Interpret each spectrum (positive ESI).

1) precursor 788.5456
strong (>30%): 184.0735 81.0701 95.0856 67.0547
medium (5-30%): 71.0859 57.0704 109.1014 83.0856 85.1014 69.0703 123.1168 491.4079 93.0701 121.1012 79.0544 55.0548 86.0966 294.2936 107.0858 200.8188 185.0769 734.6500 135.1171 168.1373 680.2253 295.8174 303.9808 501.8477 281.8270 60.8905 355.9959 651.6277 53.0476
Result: Likely formula C42H78NO10P ([M+H]+, ion C42H79NO10P+). Likely class: Glycerophospholipids. Estimated probability 0.94. Observed at 4.3 min.
Peak formulas, by exact mass: m/z 184.0735 C5H15NO4P+; m/z 135.1171 C10H15+; m/z 123.1168 C9H15+; m/z 121.1012 C9H13+; m/z 109.1014 C8H13+; m/z 107.0858 C8H11+; m/z 95.0856 C7H11+; m/z 93.0701 C7H9+; m/z 86.0966 C5H12N+; m/z 85.1014 C6H13+; m/z 83.0856 C6H11+; m/z 81.0701 C6H9+; m/z 79.0544 C6H7+; m/z 71.0859 C5H11+; m/z 69.0703 C5H9+; m/z 67.0547 C5H7+; m/z 57.0704 C4H9+; m/z 55.0548 C4H7+

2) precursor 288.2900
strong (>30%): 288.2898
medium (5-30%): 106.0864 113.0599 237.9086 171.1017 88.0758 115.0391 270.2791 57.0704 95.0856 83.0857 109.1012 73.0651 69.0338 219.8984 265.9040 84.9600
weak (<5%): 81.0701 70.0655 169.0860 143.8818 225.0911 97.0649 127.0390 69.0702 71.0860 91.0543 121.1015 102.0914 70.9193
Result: The ion is C17H38NO2+. Estimated probability 0.99. Observed at 4.3 min.
Peak formulas, by exact mass: m/z 288.2898 precursor; m/z 270.2791 C17H36NO+; m/z 121.1015 C9H13+; m/z 109.1012 C8H13+; m/z 97.0649 C6H9O+; m/z 95.0856 C7H11+; m/z 83.0857 C6H11+; m/z 81.0701 C6H9+; m/z 73.0651 C4H9O+; m/z 71.0860 C5H11+; m/z 69.0702 C5H9+; m/z 69.0338 C4H5O+; m/z 57.0704 C4H9+

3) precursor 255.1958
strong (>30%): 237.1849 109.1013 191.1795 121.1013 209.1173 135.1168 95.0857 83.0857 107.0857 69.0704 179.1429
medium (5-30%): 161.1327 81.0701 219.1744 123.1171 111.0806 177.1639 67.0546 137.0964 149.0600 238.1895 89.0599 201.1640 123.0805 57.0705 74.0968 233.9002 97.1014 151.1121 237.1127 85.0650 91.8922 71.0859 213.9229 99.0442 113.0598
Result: The ion is C15H27O3+. Estimated probability 1.00. Observed at 4.4 min.
Peak formulas, by exact mass: m/z 237.1849 C15H25O2+; m/z 219.1744 C15H23O+; m/z 201.1640 C15H21+; m/z 191.1795 C14H23+; m/z 179.1429 C12H19O+; m/z 177.1639 C13H21+; m/z 161.1327 C12H17+; m/z 151.1121 C10H15O+; m/z 137.0964 C9H13O+; m/z 135.1168 C10H15+; m/z 123.1171 C9H15+; m/z 123.0805 C8H11O+; m/z 121.1013 C9H13+; m/z 113.0598 C6H9O2+; m/z 111.0806 C7H11O+; m/z 109.1013 C8H13+; m/z 107.0857 C8H11+; m/z 99.0442 C5H7O2+; m/z 97.1014 C7H13+; m/z 95.0857 C7H11+; m/z 85.0650 C5H9O+; m/z 83.0857 C6H11+; m/z 81.0701 C6H9+; m/z 71.0859 C5H11+; m/z 69.0704 C5H9+; m/z 67.0546 C5H7+; m/z 57.0705 C4H9+

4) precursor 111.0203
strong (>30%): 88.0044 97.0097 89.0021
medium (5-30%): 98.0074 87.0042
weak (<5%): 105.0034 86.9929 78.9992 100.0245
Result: No confident match or formula. Observed at 4.4 min.

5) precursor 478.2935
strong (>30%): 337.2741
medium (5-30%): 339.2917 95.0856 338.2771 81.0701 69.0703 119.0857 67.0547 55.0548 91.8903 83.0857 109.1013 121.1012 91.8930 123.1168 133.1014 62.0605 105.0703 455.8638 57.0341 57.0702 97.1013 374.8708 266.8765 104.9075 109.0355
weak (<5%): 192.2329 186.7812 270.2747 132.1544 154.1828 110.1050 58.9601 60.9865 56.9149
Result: Lipid: LPE 18:2 (C23H44NO7P, [M+H]+). Observed at 4.5 min.
Peak formulas, by exact mass: m/z 337.2741 C21H37O3+; m/z 133.1014 C10H13+; m/z 123.1168 C9H15+; m/z 121.1012 C9H13+; m/z 119.0857 C9H11+; m/z 109.1013 C8H13+; m/z 105.0703 C8H9+; m/z 97.1013 C7H13+; m/z 95.0856 C7H11+; m/z 83.0857 C6H11+; m/z 81.0701 C6H9+; m/z 69.0703 C5H9+; m/z 67.0547 C5H7+; m/z 62.0605 C2H8NO+; m/z 57.0702 C4H9+; m/z 57.0341 C3H5O+; m/z 55.0548 C4H7+

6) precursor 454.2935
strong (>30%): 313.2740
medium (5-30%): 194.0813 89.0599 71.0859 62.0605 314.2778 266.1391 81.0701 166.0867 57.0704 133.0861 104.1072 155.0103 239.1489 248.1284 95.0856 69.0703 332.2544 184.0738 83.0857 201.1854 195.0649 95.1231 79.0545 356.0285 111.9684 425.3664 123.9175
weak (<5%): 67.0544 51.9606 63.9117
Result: The ion is C21H45NO7P+. Estimated probability 1.00. Observed at 4.5 min.
Peak formulas, by exact mass: m/z 313.2740 C19H37O3+; m/z 248.1284 C14H18NO3+; m/z 201.1854 C12H25O2+; m/z 195.0649 C10H11O4+; m/z 194.0813 C10H12NO3+; m/z 184.0738 C5H15NO4P+; m/z 166.0867 C9H12NO2+; m/z 155.0103 C3H8O5P+; m/z 133.0861 C6H13O3+; m/z 104.1072 C5H14NO+; m/z 95.0856 C7H11+; m/z 89.0599 C4H9O2+; m/z 83.0857 C6H11+; m/z 81.0701 C6H9+; m/z 79.0545 C6H7+; m/z 71.0859 C5H11+; m/z 69.0703 C5H9+; m/z 67.0544 C5H7+; m/z 62.0605 C2H8NO+; m/z 57.0704 C4H9+

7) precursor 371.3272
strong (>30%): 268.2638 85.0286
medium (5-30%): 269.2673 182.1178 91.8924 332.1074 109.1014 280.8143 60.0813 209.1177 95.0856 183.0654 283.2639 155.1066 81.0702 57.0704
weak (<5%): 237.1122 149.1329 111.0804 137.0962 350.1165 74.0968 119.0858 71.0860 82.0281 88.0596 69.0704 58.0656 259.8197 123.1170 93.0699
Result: The ion is C21H43N2O3+. Estimated probability 1.00. Observed at 4.5 min.
Peak formulas, by exact mass: m/z 283.2639 C18H35O2+; m/z 268.2638 C17H34NO+; m/z 182.1178 C10H16NO2+; m/z 155.1066 C9H15O2+; m/z 109.1014 C8H13+; m/z 95.0856 C7H11+; m/z 85.0286 C4H5O2+; m/z 81.0702 C6H9+; m/z 60.0813 C3H10N+; m/z 57.0704 C4H9+

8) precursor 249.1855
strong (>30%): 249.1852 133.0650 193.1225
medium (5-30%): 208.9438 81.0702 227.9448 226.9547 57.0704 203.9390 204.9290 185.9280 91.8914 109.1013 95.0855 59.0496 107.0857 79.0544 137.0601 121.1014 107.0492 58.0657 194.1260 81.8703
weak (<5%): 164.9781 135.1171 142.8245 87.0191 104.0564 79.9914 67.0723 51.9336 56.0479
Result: Likely formula C16H24O2 ([M+H]+, ion C16H25O2+). Estimated probability 0.93. Observed at 4.5 min.
Ranked candidates for C16H24O2 [M+H]+: 3',5'-Bis(tert-butyl)-4'-hydroxyacetophenone, CC(=O)c1cc(C(C)(C)C)c(O)c(C(C)(C)C)c1 (17%); 1-(3,5-dibutyl-4-hydroxyphenyl)ethanone, CCCCc1cc(C(C)=O)cc(CCCC)c1O (5%); not listed (78%)
Peak formulas, by exact mass: m/z 249.1852 precursor; m/z 193.1225 C12H17O2+; m/z 137.0601 C8H9O2+; m/z 135.1171 C10H15+; m/z 133.0650 C9H9O+; m/z 121.1014 C9H13+; m/z 109.1013 C8H13+; m/z 107.0857 C8H11+; m/z 107.0492 C7H7O+; m/z 95.0855 C7H11+; m/z 81.0702 C6H9+; m/z 79.0544 C6H7+; m/z 59.0496 C3H7O+; m/z 57.0704 C4H9+

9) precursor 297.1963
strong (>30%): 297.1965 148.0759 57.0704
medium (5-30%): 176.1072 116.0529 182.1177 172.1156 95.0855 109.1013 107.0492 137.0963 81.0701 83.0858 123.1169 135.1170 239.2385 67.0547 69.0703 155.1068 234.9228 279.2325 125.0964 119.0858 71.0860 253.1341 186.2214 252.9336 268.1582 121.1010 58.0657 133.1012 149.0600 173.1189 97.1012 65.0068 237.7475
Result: Likely formula C19H24N2O ([M+H]+, ion C19H25N2O+). Estimated probability 0.93. Observed at 4.8 min.
Ranked candidates for C19H24N2O [M+H]+: [4-(diethylamino)phenyl]-[4-(ethylamino)phenyl]methanone, CCNc1ccc(C(=O)c2ccc(N(CC)CC)cc2)cc1 (35%); [4-(diethylamino)phenyl]-[4-(dimethylamino)phenyl]methanone, CCN(CC)c1ccc(C(=O)c2ccc(N(C)C)cc2)cc1 (4%); not listed (61%)
Peak formulas, by exact mass: m/z 297.1965 precursor; m/z 253.1341 C16H17N2O+; m/z 176.1072 C11H14NO+; m/z 148.0759 C9H10NO+; m/z 137.0963 C9H13O+; m/z 135.1170 C10H15+; m/z 133.1012 C10H13+; m/z 125.0964 C8H13O+; m/z 123.1169 C9H15+; m/z 121.1010 C9H13+; m/z 119.0858 C9H11+; m/z 109.1013 C8H13+; m/z 107.0492 C7H7O+; m/z 97.1012 C7H13+; m/z 95.0855 C7H11+; m/z 83.0858 C6H11+; m/z 81.0701 C6H9+; m/z 71.0860 C5H11+; m/z 69.0703 C5H9+; m/z 67.0547 C5H7+; m/z 58.0657 C3H8N+; m/z 57.0704 C4H9+

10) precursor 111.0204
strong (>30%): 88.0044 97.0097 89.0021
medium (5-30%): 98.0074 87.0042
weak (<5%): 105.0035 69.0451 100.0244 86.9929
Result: No confident match or formula. Observed at 4.8 min.

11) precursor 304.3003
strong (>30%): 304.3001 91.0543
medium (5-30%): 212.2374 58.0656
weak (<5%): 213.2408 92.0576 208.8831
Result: The ion is C21H38N+. Estimated probability 1.00. Observed at 4.9 min.
Peak formulas, by exact mass: m/z 304.3001 precursor; m/z 212.2374 C14H30N+; m/z 91.0543 C7H7+; m/z 58.0656 C3H8N+

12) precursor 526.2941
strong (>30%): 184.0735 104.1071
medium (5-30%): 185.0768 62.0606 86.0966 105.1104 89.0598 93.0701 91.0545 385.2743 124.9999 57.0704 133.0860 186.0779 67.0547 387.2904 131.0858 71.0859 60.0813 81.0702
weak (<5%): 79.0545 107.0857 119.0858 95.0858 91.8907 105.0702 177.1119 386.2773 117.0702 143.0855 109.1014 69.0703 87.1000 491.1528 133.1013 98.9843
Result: The ion is C27H45NO7P+. Likely class: Glycerophospholipids. Estimated probability 0.96. Observed at 4.9 min.
Peak formulas, by exact mass: m/z 387.2904 C25H39O3+; m/z 385.2743 C25H37O3+; m/z 184.0735 C5H15NO4P+; m/z 131.0858 C10H11+; m/z 124.9999 C2H6O4P+; m/z 119.0858 C9H11+; m/z 107.0857 C8H11+; m/z 104.1071 C5H14NO+; m/z 95.0858 C7H11+; m/z 93.0701 C7H9+; m/z 91.0545 C7H7+; m/z 86.0966 C5H12N+; m/z 81.0702 C6H9+; m/z 79.0545 C6H7+; m/z 71.0859 C5H11+; m/z 67.0547 C5H7+; m/z 62.0606 C2H8NO+; m/z 60.0813 C3H10N+; m/z 57.0704 C4H9+

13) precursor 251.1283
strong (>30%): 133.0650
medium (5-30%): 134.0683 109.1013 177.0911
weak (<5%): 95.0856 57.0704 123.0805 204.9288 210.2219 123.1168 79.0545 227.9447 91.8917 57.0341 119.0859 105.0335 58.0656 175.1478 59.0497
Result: Likely formula C14H18O4 ([M+H]+, ion C14H19O4+). Estimated probability 0.91. Observed at 4.9 min.
Peak formulas, by exact mass: m/z 177.0911 C11H13O2+; m/z 133.0650 C9H9O+; m/z 109.1013 C8H13+; m/z 95.0856 C7H11+

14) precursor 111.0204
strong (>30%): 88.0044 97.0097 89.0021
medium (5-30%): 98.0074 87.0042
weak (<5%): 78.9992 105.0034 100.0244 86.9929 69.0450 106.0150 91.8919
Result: No annotation. Observed at 5.0 min.

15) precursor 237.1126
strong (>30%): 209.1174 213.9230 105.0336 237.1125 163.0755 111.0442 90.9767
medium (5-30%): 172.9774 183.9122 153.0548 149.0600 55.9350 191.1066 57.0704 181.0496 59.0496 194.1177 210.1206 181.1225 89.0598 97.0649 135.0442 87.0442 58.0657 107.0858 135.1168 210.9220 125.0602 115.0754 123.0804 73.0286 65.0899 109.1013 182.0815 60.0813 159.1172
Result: The ion is C13H17O4+. Estimated probability 0.96. Observed at 5.0 min.
Peak formulas, by exact mass: m/z 237.1125 precursor; m/z 209.1174 C12H17O3+; m/z 191.1066 C12H15O2+; m/z 181.1225 C11H17O2+; m/z 181.0496 C9H9O4+; m/z 163.0755 C10H11O2+; m/z 159.1172 C12H15+; m/z 153.0548 C8H9O3+; m/z 149.0600 C9H9O2+; m/z 135.1168 C10H15+; m/z 135.0442 C8H7O2+; m/z 125.0602 C7H9O2+; m/z 123.0804 C8H11O+; m/z 115.0754 C6H11O2+; m/z 111.0442 C6H7O2+; m/z 109.1013 C8H13+; m/z 107.0858 C8H11+; m/z 105.0336 C7H5O+; m/z 97.0649 C6H9O+; m/z 89.0598 C4H9O2+; m/z 87.0442 C4H7O2+; m/z 73.0286 C3H5O2+; m/z 59.0496 C3H7O+; m/z 57.0704 C4H9+

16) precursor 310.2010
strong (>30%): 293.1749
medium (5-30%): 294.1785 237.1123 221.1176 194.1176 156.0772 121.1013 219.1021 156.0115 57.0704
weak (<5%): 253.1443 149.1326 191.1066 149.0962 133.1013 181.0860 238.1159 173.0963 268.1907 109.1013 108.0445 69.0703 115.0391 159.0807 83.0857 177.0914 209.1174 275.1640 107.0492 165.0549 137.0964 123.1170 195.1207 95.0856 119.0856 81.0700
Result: The ion is C17H28NO4+. May be an in-source fragment. Estimated probability 1.00. Observed at 5.0 min.
Peak formulas, by exact mass: m/z 293.1749 C17H25O4+; m/z 253.1443 C14H21O4+; m/z 237.1123 C13H17O4+; m/z 221.1176 C13H17O3+; m/z 194.1176 C11H16NO2+; m/z 149.1326 C11H17+; m/z 121.1013 C9H13+; m/z 57.0704 C4H9+

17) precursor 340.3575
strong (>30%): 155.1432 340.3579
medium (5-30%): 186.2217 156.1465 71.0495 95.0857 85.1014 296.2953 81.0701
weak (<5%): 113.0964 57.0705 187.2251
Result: The ion is C22H46NO+. Estimated probability 1.00. Observed at 5.0 min.
Peak formulas, by exact mass: m/z 340.3579 precursor; m/z 296.2953 C19H38NO+; m/z 186.2217 C12H28N+; m/z 155.1432 C10H19O+; m/z 95.0857 C7H11+; m/z 85.1014 C6H13+; m/z 81.0701 C6H9+; m/z 71.0495 C4H7O+

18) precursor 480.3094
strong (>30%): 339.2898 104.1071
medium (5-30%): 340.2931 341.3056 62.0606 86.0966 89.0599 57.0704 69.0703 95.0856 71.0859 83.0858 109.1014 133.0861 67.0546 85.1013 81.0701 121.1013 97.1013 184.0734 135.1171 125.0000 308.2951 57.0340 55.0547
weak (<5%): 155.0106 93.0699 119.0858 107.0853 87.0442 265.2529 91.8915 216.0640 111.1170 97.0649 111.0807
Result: The ion is C23H47NO7P+. Estimated probability 1.00. Observed at 5.1 min.
Peak formulas, by exact mass: m/z 341.3056 C21H41O3+; m/z 339.2898 C21H39O3+; m/z 308.2951 C20H38NO+; m/z 184.0734 C5H15NO4P+; m/z 155.0106 C3H8O5P+; m/z 135.1171 C10H15+; m/z 133.0861 C6H13O3+; m/z 125.0000 C2H6O4P+; m/z 121.1013 C9H13+; m/z 109.1014 C8H13+; m/z 104.1071 C5H14NO+; m/z 97.1013 C7H13+; m/z 95.0856 C7H11+; m/z 93.0699 C7H9+; m/z 89.0599 C4H9O2+; m/z 86.0966 C5H12N+; m/z 85.1013 C6H13+; m/z 83.0858 C6H11+; m/z 81.0701 C6H9+; m/z 71.0859 C5H11+; m/z 69.0703 C5H9+; m/z 67.0546 C5H7+; m/z 62.0606 C2H8NO+; m/z 57.0704 C4H9+; m/z 57.0340 C3H5O+; m/z 55.0547 C4H7+

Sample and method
Sample origin: Mus musculus
Mass spectrometer: Q Exactive
Method: C18 positive mode DDA Q Exactive
Data set: Maternal Infant Mouse Antibiotics
Tags: antibiotics, milk
MassIVE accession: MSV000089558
